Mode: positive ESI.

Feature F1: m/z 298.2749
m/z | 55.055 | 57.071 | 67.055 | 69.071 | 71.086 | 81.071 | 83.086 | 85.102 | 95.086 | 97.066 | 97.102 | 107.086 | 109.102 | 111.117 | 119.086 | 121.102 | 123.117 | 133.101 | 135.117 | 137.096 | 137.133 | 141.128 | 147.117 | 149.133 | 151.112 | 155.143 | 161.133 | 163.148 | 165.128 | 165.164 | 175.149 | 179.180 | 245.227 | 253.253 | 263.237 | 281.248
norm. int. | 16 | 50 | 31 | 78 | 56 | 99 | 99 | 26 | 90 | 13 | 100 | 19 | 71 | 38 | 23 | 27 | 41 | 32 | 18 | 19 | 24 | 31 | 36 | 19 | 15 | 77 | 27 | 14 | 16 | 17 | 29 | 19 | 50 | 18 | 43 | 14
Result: The ion is C18H36NO2+. Estimated probability 1.00. Energy setting: 30.
Annotated peaks: m/z 263.237 C18H31O+ | m/z 253.253 C17H33O+ | m/z 245.227 C18H29+ | m/z 179.180 C13H23+ | m/z 165.164 C12H21+ | m/z 163.148 C12H19+ | m/z 161.133 C12H17+ | m/z 155.143 C10H19O+ | m/z 151.112 C10H15O+ | m/z 149.133 C11H17+ | m/z 147.117 C11H15+ | m/z 141.128 C9H17O+ | m/z 137.133 C10H17+ | m/z 137.096 C9H13O+ | m/z 135.117 C10H15+ | m/z 133.101 C10H13+ | m/z 123.117 C9H15+ | m/z 121.102 C9H13+ | m/z 119.086 C9H11+ | m/z 111.117 C8H15+ | m/z 109.102 C8H13+ | m/z 107.086 C8H11+ | m/z 97.102 C7H13+ | m/z 97.066 C6H9O+ | m/z 95.086 C7H11+ | m/z 85.102 C6H13+ | m/z 83.086 C6H11+ | m/z 81.071 C6H9+ | m/z 71.086 C5H11+ | m/z 69.071 C5H9+ | m/z 67.055 C5H7+ | m/z 57.071 C4H9+ | m/z 55.055 C4H7+

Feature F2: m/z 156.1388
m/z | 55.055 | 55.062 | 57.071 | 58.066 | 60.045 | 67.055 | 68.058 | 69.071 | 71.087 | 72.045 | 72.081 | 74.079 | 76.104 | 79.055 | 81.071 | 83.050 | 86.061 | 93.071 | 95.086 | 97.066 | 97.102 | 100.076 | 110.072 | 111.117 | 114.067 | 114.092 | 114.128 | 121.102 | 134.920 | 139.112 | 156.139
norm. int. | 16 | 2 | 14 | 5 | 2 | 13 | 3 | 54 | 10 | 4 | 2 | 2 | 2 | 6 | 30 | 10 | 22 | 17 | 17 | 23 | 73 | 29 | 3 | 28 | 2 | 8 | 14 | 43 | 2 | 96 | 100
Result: The ion is C9H18NO+. Estimated probability 0.99. Energy setting: 30.
Annotated peaks: m/z 156.139 C9H18NO+ precursor | m/z 139.112 C9H15O+ | m/z 121.102 C9H13+ | m/z 114.128 C7H16N+ | m/z 114.092 C6H12NO+ | m/z 111.117 C8H15+ | m/z 100.076 C5H10NO+ | m/z 97.102 C7H13+ | m/z 97.066 C6H9O+ | m/z 95.086 C7H11+ | m/z 93.071 C7H9+ | m/z 86.061 C4H8NO+ | m/z 83.050 C5H7O+ | m/z 81.071 C6H9+ | m/z 79.055 C6H7+ | m/z 72.045 C3H6NO+ | m/z 71.087 C5H11+ | m/z 69.071 C5H9+ | m/z 67.055 C5H7+ | m/z 58.066 C3H8N+ | m/z 57.071 C4H9+ | m/z 55.055 C4H7+

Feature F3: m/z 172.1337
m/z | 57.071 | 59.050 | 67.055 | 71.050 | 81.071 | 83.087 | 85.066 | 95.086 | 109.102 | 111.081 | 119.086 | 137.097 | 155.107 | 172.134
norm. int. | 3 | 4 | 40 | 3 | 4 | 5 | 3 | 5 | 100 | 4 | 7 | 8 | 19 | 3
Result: The ion is C9H18NO2+. Estimated probability 1.00. Energy setting: 30.
Annotated peaks: m/z 172.134 C9H18NO2+ precursor | m/z 155.107 C9H15O2+ | m/z 137.097 C9H13O+ | m/z 119.086 C9H11+ | m/z 109.102 C8H13+ | m/z 95.086 C7H11+ | m/z 83.087 C6H11+ | m/z 67.055 C5H7+

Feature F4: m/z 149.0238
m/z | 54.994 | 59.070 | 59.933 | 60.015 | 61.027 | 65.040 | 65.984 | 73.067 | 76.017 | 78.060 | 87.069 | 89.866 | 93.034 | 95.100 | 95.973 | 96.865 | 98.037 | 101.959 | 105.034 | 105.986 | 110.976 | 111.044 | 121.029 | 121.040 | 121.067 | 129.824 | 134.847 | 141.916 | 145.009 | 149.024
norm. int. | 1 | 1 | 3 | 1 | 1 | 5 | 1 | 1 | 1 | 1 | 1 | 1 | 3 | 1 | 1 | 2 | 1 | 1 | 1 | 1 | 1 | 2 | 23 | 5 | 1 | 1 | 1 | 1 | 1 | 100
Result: The ion is C8H5O3+. May be an in-source fragment. Estimated probability 1.00. Energy setting: 30.
Annotated peaks: m/z 149.024 C8H5O3+ precursor | m/z 121.029 C7H5O2+ | m/z 105.034 C7H5O+ | m/z 93.034 C6H5O+ | m/z 65.040 C5H5+

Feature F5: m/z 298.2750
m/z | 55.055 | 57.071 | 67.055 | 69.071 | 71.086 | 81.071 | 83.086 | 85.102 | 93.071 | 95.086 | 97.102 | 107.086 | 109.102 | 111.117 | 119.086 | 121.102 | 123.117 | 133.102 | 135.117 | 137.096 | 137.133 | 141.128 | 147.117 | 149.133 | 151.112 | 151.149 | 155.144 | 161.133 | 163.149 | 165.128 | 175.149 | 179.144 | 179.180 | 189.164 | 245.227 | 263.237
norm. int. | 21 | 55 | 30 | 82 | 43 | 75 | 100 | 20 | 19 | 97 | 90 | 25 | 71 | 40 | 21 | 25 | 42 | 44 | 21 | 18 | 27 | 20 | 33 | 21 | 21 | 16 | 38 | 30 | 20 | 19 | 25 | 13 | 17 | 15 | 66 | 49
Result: The ion is C18H36NO2+. Estimated probability 1.00. Energy setting: 30.
Annotated peaks: m/z 263.237 C18H31O+ | m/z 245.227 C18H29+ | m/z 179.180 C13H23+ | m/z 163.149 C12H19+ | m/z 161.133 C12H17+ | m/z 155.144 C10H19O+ | m/z 151.149 C11H19+ | m/z 151.112 C10H15O+ | m/z 149.133 C11H17+ | m/z 147.117 C11H15+ | m/z 141.128 C9H17O+ | m/z 137.133 C10H17+ | m/z 137.096 C9H13O+ | m/z 135.117 C10H15+ | m/z 133.102 C10H13+ | m/z 123.117 C9H15+ | m/z 121.102 C9H13+ | m/z 119.086 C9H11+ | m/z 111.117 C8H15+ | m/z 109.102 C8H13+ | m/z 107.086 C8H11+ | m/z 97.102 C7H13+ | m/z 95.086 C7H11+ | m/z 93.071 C7H9+ | m/z 85.102 C6H13+ | m/z 83.086 C6H11+ | m/z 81.071 C6H9+ | m/z 71.086 C5H11+ | m/z 69.071 C5H9+ | m/z 67.055 C5H7+ | m/z 57.071 C4H9+ | m/z 55.055 C4H7+

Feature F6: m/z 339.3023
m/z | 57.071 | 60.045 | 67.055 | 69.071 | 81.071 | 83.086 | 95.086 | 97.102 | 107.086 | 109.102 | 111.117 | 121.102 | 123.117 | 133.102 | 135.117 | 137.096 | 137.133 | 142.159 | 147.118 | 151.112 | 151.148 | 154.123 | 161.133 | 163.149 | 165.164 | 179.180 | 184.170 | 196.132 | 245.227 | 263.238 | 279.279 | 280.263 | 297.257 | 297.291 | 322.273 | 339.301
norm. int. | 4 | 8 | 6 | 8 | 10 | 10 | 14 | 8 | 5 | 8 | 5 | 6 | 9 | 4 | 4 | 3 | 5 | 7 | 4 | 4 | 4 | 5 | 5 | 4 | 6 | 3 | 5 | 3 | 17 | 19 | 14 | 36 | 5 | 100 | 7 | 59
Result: The ion is C20H39N2O2+. Estimated probability 0.93. Energy setting: 30.
Annotated peaks: m/z 339.301 C20H39N2O2+ precursor | m/z 297.291 C18H37N2O+ | m/z 263.238 C18H31O+ | m/z 245.227 C18H29+ | m/z 184.170 C11H22NO+ | m/z 165.164 C12H21+ | m/z 163.149 C12H19+ | m/z 161.133 C12H17+ | m/z 154.123 C9H16NO+ | m/z 142.159 C9H20N+ | m/z 137.133 C10H17+ | m/z 135.117 C10H15+ | m/z 133.102 C10H13+ | m/z 123.117 C9H15+ | m/z 121.102 C9H13+ | m/z 111.117 C8H15+ | m/z 109.102 C8H13+ | m/z 107.086 C8H11+ | m/z 97.102 C7H13+ | m/z 95.086 C7H11+ | m/z 83.086 C6H11+ | m/z 81.071 C6H9+ | m/z 69.071 C5H9+ | m/z 67.055 C5H7+ | m/z 60.045 C2H6NO+

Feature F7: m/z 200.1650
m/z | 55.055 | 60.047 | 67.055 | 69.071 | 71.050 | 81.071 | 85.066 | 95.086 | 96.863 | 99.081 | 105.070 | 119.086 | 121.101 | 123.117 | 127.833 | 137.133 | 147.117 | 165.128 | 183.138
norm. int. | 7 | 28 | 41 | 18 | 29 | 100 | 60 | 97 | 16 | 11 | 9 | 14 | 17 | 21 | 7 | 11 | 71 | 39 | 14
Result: The ion is C11H22NO2+. Estimated probability 0.98. Energy setting: 30.
Annotated peaks: m/z 183.138 C11H19O2+ | m/z 165.128 C11H17O+ | m/z 147.117 C11H15+ | m/z 137.133 C10H17+ | m/z 123.117 C9H15+ | m/z 121.101 C9H13+ | m/z 119.086 C9H11+ | m/z 105.070 C8H9+ | m/z 99.081 C6H11O+ | m/z 95.086 C7H11+ | m/z 85.066 C5H9O+ | m/z 81.071 C6H9+ | m/z 71.050 C4H7O+ | m/z 69.071 C5H9+ | m/z 67.055 C5H7+ | m/z 55.055 C4H7+

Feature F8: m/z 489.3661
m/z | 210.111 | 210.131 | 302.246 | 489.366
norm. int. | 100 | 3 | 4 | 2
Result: Not annotated. Energy setting: 30.
